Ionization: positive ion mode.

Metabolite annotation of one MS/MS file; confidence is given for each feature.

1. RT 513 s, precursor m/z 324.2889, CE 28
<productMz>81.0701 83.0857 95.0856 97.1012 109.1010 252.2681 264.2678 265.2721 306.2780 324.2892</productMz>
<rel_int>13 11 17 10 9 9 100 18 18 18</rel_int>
Composition C20H38NO2+; not identified further. Likely class: Sphingolipids. Estimated probability 1.00.
Peak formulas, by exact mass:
  81.0701 C6H9+
  83.0857 C6H11+
  95.0856 C7H11+
  97.1012 C7H13+
  109.1010 C8H13+
  252.2681 C17H34N+
  264.2678 C18H34N+
  306.2780 C20H36NO+
  324.2892 precursor

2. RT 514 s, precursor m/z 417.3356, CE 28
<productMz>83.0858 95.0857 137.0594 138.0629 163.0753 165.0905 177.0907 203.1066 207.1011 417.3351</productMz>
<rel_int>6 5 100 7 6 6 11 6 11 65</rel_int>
Composition C27H45O3+; not identified further. Possibly formed in the source. Estimated probability 0.99.
Peak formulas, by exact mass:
  83.0858 C6H11+
  95.0857 C7H11+
  137.0594 C8H9O2+
  163.0753 C10H11O2+
  165.0905 C10H13O2+
  177.0907 C11H13O2+
  203.1066 C13H15O2+
  207.1011 C12H15O3+
  417.3351 precursor

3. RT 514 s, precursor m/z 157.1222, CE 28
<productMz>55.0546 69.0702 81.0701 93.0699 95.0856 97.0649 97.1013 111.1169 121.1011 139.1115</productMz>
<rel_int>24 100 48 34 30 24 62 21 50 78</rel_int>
Ion C9H17O2+, likely [M+H]+ of C9H16O2; structure open. Estimated probability 0.90.
Peak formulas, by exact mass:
  55.0546 C4H7+
  69.0702 C5H9+
  81.0701 C6H9+
  93.0699 C7H9+
  95.0856 C7H11+
  97.0649 C6H9O+
  97.1013 C7H13+
  111.1169 C8H15+
  121.1011 C9H13+
  139.1115 C9H15O+
Candidates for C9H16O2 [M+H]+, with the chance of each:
  Delta-nonalactone, CCCCC1CCCC(=O)O1 (28%)
  -Nonanolactone, CCCCCC1CCC(=O)O1 (14%)
  3-Methyl-4-octanolide, CCCCC1OC(=O)CC1C (5%)
  4-Hydroxynonenal, CCCCCC(O)C=CC=O (3%)
  not listed (50%)

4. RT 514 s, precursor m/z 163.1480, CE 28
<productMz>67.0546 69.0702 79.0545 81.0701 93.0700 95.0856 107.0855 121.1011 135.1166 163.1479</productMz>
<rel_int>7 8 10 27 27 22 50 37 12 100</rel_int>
Composition C12H19+; not identified further. Possibly formed in the source. Estimated probability 1.00.
Peak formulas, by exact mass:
  67.0546 C5H7+
  69.0702 C5H9+
  79.0545 C6H7+
  81.0701 C6H9+
  93.0700 C7H9+
  95.0856 C7H11+
  107.0855 C8H11+
  121.1011 C9H13+
  135.1166 C10H15+
  163.1479 precursor

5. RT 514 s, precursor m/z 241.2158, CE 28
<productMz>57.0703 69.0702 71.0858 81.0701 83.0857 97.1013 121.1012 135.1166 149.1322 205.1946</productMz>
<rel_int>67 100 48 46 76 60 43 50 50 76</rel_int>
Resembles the [M+H-H2O]+ spectrum of 16-hydroxypalmitic acid (O=C(O)CCCCCCCCCCCCCCCO, m/z 255.2319); the precursor differs by -CH2. Ion formula C15H29O2+.
Peak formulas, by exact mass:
  57.0703 C4H9+
  69.0702 C5H9+
  71.0858 C5H11+
  81.0701 C6H9+
  83.0857 C6H11+
  97.1013 C7H13+
  121.1012 C9H13+
  205.1946 C15H25+

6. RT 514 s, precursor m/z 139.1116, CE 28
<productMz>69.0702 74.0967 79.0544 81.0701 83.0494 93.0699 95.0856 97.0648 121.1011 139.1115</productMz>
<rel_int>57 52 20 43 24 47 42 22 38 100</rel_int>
Composition C9H15O+; not identified further. Estimated probability 1.00. May be an in-source fragment of 3.
Peak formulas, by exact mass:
  69.0702 C5H9+
  79.0544 C6H7+
  81.0701 C6H9+
  83.0494 C5H7O+
  93.0699 C7H9+
  95.0856 C7H11+
  97.0648 C6H9O+
  121.1011 C9H13+
  139.1115 precursor

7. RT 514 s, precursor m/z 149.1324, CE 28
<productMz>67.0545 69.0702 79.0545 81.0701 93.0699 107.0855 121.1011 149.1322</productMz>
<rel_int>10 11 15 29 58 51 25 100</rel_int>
Composition C11H17+; not identified further. Possibly formed in the source. Estimated probability 1.00. Possibly an in-source product of 5.
Peak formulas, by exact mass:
  67.0545 C5H7+
  69.0702 C5H9+
  79.0545 C6H7+
  81.0701 C6H9+
  93.0699 C7H9+
  107.0855 C8H11+
  121.1011 C9H13+
  149.1322 precursor

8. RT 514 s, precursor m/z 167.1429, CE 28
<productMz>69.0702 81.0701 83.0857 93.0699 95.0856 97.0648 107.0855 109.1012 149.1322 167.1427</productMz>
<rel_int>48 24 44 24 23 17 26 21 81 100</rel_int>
Level 3: related to the [M+H-2H2O]+ ion of 12-Hydroxy lauric acid, O=C(O)CCCCCCCCCCCO, with -CH2 (-14.0157 Da). That gives C11H19O+.
Peak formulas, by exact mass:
  69.0702 C5H9+
  81.0701 C6H9+
  83.0857 C6H11+
  93.0699 C7H9+
  95.0856 C7H11+
  97.0648 C6H9O+
  107.0855 C8H11+
  109.1012 C8H13+
  149.1322 C11H17+
  167.1427 precursor

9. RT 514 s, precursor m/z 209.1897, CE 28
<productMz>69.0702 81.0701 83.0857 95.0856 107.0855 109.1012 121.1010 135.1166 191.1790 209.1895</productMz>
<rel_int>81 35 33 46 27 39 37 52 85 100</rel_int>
Composition C14H25O+; not identified further. Likely class: Fatty Acyls. Estimated probability 1.00.
Peak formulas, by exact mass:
  69.0702 C5H9+
  81.0701 C6H9+
  83.0857 C6H11+
  95.0856 C7H11+
  107.0855 C8H11+
  109.1012 C8H13+
  121.1010 C9H13+
  135.1166 C10H15+
  191.1790 C14H23+
  209.1895 precursor

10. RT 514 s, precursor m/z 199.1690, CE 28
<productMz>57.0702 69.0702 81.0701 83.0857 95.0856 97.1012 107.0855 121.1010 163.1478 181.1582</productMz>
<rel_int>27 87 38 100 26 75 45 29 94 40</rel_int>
Composition C12H23O2+; not identified further. Estimated probability 1.00.
Peak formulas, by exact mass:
  57.0702 C4H9+
  69.0702 C5H9+
  81.0701 C6H9+
  83.0857 C6H11+
  95.0856 C7H11+
  97.1012 C7H13+
  107.0855 C8H11+
  121.1010 C9H13+
  163.1478 C12H19+
  181.1582 C12H21O+
Candidates, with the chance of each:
  5-Dodecanolide, CCCCCCCC1CCCC(=O)O1 as [M+H]+ (30%)
  3-hydroxylauric acid, CCCCCCCCCC(O)CC(=O)O as [M+H-H2O]+ (3%)
  not listed (67%)

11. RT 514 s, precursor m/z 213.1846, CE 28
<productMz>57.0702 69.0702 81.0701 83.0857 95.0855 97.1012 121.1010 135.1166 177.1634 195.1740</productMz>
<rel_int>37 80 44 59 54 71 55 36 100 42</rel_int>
Composition C13H25O2+; not identified further. Estimated probability 1.00.
Peak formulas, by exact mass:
  57.0702 C4H9+
  69.0702 C5H9+
  81.0701 C6H9+
  83.0857 C6H11+
  95.0855 C7H11+
  97.1012 C7H13+
  135.1166 C10H15+
  177.1634 C13H21+
  195.1740 C13H23O+
Candidates, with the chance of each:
  13-Hydroxytridecanoic acid, O=C(O)CCCCCCCCCCCCO as [M+H-H2O]+ (4%)
  delta-Tridecalactone, CCCCCCCCC1CCCC(=O)O1 as [M+H]+ (4%)
  8-hydroxytridecanoic acid, CCCCCC(O)CCCCCCC(=O)O as [M+H-H2O]+ (3%)
  not listed (89%)

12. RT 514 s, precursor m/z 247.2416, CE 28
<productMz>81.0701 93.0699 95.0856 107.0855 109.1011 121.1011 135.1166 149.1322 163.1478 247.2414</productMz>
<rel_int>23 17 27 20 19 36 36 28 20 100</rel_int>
Composition C18H31+; not identified further. Possibly formed in the source. Estimated probability 1.00.
Peak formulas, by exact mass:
  81.0701 C6H9+
  93.0699 C7H9+
  95.0856 C7H11+
  107.0855 C8H11+
  109.1011 C8H13+
  121.1011 C9H13+
  135.1166 C10H15+
  149.1322 C11H17+
  163.1478 C12H19+
  247.2414 precursor

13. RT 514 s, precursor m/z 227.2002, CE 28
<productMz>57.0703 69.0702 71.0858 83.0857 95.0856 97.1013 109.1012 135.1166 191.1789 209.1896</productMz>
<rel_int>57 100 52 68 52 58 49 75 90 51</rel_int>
Composition C14H27O2+; not identified further. Estimated probability 1.00.
Peak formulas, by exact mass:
  57.0703 C4H9+
  69.0702 C5H9+
  71.0858 C5H11+
  83.0857 C6H11+
  95.0856 C7H11+
  97.1013 C7H13+
  109.1012 C8H13+
  191.1789 C14H23+
  209.1896 C14H25O+

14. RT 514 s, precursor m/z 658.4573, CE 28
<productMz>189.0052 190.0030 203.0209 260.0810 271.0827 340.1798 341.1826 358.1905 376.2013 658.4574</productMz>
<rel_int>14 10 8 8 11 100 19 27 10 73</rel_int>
Unassigned.

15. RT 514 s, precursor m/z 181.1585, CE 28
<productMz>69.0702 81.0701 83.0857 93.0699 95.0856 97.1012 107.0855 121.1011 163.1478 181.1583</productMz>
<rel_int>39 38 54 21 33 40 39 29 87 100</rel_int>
Composition C12H21O+; not identified further. Estimated probability 1.00. Co-elutes with 10, which gives this ion as a fragment: possibly formed in the source.
Peak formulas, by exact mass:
  69.0702 C5H9+
  81.0701 C6H9+
  83.0857 C6H11+
  93.0699 C7H9+
  95.0856 C7H11+
  97.1012 C7H13+
  107.0855 C8H11+
  121.1011 C9H13+
  163.1478 C12H19+
  181.1583 precursor

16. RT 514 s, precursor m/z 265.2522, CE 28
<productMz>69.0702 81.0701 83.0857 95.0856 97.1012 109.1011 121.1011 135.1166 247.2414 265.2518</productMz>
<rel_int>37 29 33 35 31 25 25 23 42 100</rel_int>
Composition C18H33O+; not identified further. Likely class: Fatty Acyls. Possibly formed in the source. Estimated probability 1.00.
Peak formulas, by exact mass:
  69.0702 C5H9+
  81.0701 C6H9+
  83.0857 C6H11+
  95.0856 C7H11+
  97.1012 C7H13+
  109.1011 C8H13+
  121.1011 C9H13+
  135.1166 C10H15+
  247.2414 C18H31+
  265.2518 precursor

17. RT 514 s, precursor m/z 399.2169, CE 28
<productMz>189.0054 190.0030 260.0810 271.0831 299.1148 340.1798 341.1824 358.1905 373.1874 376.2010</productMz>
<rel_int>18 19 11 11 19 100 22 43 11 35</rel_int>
No confident match or formula.

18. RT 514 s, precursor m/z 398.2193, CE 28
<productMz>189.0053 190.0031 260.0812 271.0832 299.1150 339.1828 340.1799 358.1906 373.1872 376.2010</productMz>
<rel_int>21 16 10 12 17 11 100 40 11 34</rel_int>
No annotation.

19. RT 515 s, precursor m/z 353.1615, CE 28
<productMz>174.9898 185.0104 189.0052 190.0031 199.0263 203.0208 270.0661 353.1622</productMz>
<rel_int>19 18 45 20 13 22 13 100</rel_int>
Unassigned.

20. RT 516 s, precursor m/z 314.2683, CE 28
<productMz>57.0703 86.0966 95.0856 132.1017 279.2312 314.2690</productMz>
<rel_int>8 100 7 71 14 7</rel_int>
Ion C18H36NO3+, likely [M+H]+ of C18H35NO3; structure open. Estimated probability 0.97.
Peak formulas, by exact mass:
  57.0703 C4H9+
  86.0966 C5H12N+
  95.0856 C7H11+
  132.1017 C6H14NO2+
  279.2312 C18H31O2+
  314.2690 precursor
Candidates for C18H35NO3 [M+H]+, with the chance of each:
  2-(dodecanoylamino)-4-methylpentanoic acid, CCCCCCCCCCCC(=O)NC(CC(C)C)C(=O)O (30%)
  not listed (70%)

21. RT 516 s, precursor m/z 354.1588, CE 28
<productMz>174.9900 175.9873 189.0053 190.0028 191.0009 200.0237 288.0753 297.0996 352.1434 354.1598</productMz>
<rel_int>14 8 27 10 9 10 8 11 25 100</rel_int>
Not annotated.

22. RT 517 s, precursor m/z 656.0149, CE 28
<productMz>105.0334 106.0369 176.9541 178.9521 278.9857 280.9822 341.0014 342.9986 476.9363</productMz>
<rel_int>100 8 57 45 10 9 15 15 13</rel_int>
Unknown.

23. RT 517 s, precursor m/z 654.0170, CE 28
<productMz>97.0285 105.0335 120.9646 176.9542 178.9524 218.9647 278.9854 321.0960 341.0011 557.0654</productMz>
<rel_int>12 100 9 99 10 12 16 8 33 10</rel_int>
Unassigned.

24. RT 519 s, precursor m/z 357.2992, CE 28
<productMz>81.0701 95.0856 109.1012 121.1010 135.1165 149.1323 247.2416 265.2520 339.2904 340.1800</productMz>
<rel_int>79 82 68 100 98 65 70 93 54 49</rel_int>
Level 3: C21H40O4 | [M+H]+ | MG 18:1 or isomer.
Peak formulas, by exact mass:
  81.0701 C6H9+
  95.0856 C7H11+
  109.1012 C8H13+
  121.1010 C9H13+
  135.1165 C10H15+
  149.1323 C11H17+
  247.2416 C18H31+
  265.2520 C18H33O+

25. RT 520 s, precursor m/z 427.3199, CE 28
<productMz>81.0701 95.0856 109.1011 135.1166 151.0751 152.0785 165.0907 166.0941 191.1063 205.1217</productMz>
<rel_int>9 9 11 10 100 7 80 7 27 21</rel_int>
Composition C28H43O3+; not identified further. Likely class: Prenol lipids. Estimated probability 1.00.
Peak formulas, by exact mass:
  81.0701 C6H9+
  95.0856 C7H11+
  109.1011 C8H13+
  135.1166 C10H15+
  151.0751 C9H11O2+
  165.0907 C10H13O2+
  191.1063 C12H15O2+
  205.1217 C13H17O2+

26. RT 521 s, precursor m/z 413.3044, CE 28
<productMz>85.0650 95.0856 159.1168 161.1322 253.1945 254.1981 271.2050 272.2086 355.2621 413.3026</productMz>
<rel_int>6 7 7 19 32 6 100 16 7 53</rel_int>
Composition C27H41O3+; not identified further. Estimated probability 1.00.
Peak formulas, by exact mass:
  85.0650 C5H9O+
  95.0856 C7H11+
  159.1168 C12H15+
  161.1322 C12H17+
  253.1945 C19H25+
  271.2050 C19H27O+
  355.2621 C24H35O2+
  413.3026 precursor
Candidates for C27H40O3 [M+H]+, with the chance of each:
  C=C1CCC2(OC1)OC1CC3C4CC=C5CCCC(O)C5(C)C4CCC3(C)C1C2C (7%)
  C=C1CCC2(OC1)OC1CC3C4CCC5CC(=O)CCC5(C)C4CCC3(C)C1C2C (in silico) (6%)
  C=C1CCC2(OC1)OC1CC3C4CC(=O)C5CCCCC5(C)C4CCC3(C)C1C2C (3%)
  not listed (84%)

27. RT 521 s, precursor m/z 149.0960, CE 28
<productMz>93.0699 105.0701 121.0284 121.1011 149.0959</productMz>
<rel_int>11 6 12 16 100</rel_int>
Composition C10H13O+; not identified further. Estimated probability 1.00.
Peak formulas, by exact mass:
  93.0699 C7H9+
  105.0701 C8H9+
  121.1011 C9H13+
  149.0959 precursor
Candidates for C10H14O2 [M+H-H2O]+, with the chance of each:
  Perillic acid, C=C(C)C1CC=C(C(=O)O)CC1 (30%)
  not listed (70%)

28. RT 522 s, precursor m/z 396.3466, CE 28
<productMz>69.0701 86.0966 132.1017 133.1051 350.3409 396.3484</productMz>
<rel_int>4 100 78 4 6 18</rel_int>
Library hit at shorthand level: FA 18:1 amide of leucine | C24H45NO3 | [M+H]+.
Peak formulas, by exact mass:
  69.0701 C5H9+
  86.0966 C5H12N+
  132.1017 C6H14NO2+
  350.3409 C23H44NO+
  396.3484 precursor

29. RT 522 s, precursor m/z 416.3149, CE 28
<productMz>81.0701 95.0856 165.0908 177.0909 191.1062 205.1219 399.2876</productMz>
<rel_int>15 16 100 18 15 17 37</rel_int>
Composition C26H42NO3+; not identified further. Estimated probability 0.98.
Peak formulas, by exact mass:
  81.0701 C6H9+
  95.0856 C7H11+
  165.0908 C10H13O2+
  177.0909 C11H13O2+
  191.1062 C12H15O2+
  205.1219 C13H17O2+

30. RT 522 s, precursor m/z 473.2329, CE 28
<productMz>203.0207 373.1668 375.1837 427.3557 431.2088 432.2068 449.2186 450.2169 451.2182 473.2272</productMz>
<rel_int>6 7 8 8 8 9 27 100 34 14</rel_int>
Unknown.

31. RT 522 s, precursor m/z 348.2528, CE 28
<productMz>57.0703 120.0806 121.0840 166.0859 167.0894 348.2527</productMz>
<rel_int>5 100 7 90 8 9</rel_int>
[M+H]+ of N-Dodecanoylphenylalanine (C21H33NO3); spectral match. CCCCCCCCCCCC(=O)NC(Cc1ccccc1)C(=O)O Chain, branch and double-bond positions are not determined.
Peak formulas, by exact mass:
  57.0703 C4H9+
  120.0806 C8H10N+
  166.0859 C9H12NO2+
  348.2527 precursor

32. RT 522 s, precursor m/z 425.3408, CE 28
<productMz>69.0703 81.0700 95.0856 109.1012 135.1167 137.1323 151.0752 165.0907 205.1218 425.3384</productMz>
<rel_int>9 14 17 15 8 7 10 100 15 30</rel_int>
Composition C29H45O2+; not identified further. Possibly formed in the source. Estimated probability 0.98.
Peak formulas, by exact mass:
  69.0703 C5H9+
  81.0700 C6H9+
  95.0856 C7H11+
  109.1012 C8H13+
  135.1167 C10H15+
  137.1323 C10H17+
  151.0752 C9H11O2+
  165.0907 C10H13O2+
  205.1218 C13H17O2+
  425.3384 precursor

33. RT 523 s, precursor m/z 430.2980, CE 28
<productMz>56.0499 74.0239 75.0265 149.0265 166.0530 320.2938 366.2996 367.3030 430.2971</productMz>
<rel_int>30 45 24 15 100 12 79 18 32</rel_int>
Ion C23H44NO4S+, likely [M+H]+ of C23H43NO4S; structure open. Likely class: Carboxylic acids and derivatives. Estimated probability 0.99.
Peak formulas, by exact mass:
  56.0499 C3H6N+
  74.0239 C2H4NO2+
  75.0265 C3H7S+
  149.0265 C5H9O3S+
  166.0530 C5H12NO3S+
  320.2938 C21H38NO+
  366.2996 C22H40NO3+
  430.2971 precursor

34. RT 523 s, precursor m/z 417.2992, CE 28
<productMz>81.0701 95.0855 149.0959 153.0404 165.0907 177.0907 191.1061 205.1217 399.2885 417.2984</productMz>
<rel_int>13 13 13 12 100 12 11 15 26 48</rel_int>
Composition C26H41O4+; not identified further. Likely class: Prenol lipids. Estimated probability 1.00.
Peak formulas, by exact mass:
  81.0701 C6H9+
  95.0855 C7H11+
  149.0959 C10H13O+
  165.0907 C10H13O2+
  177.0907 C11H13O2+
  191.1061 C12H15O2+
  205.1217 C13H17O2+
  399.2885 C26H39O3+
  417.2984 precursor

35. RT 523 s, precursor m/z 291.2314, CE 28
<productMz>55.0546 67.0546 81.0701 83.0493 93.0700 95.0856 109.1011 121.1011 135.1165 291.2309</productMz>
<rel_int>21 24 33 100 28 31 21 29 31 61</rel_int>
Composition C19H31O2+; not identified further. Estimated probability 1.00.
Peak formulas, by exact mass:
  55.0546 C4H7+
  67.0546 C5H7+
  81.0701 C6H9+
  83.0493 C5H7O+
  93.0700 C7H9+
  95.0856 C7H11+
  109.1011 C8H13+
  121.1011 C9H13+
  135.1165 C10H15+
  291.2309 precursor

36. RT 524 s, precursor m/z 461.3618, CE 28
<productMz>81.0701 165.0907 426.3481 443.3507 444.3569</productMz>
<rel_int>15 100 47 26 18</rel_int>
Composition C29H49O4+; not identified further. Likely class: Prenol lipids. Estimated probability 0.91.
Peak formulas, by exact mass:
  81.0701 C6H9+
  165.0907 C10H13O2+
  426.3481 C29H46O2+•
  443.3507 C29H47O3+

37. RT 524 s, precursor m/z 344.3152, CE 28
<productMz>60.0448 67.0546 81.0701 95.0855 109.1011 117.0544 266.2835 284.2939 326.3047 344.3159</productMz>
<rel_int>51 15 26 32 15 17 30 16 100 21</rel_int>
[M+H]+ of Cer 20:0;O2, C20H41NO3. Estimated probability 0.90.
Peak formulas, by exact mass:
  60.0448 C2H6NO+
  67.0546 C5H7+
  81.0701 C6H9+
  95.0855 C7H11+
  109.1011 C8H13+
  117.0544 C5H9O3+
  266.2835 C18H36N+
  284.2939 C18H38NO+
  326.3047 C20H40NO2+
  344.3159 precursor

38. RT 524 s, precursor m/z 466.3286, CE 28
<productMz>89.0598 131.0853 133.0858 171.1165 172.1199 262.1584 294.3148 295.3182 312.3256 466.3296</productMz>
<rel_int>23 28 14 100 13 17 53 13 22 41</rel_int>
Ion formula probably C23H49NO6P+. Estimated probability 0.71.
Peak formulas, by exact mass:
  131.0853 C10H11+
  171.1165 C13H15+
  294.3148 C20H40N+
  312.3256 C20H42NO+
  466.3296 precursor
Candidates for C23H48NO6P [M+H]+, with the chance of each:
  CCCCCCCCC=CCCCCCCCCC(CN)OP(=O)(O)OCC(O)CO (11%)
  not listed (89%)
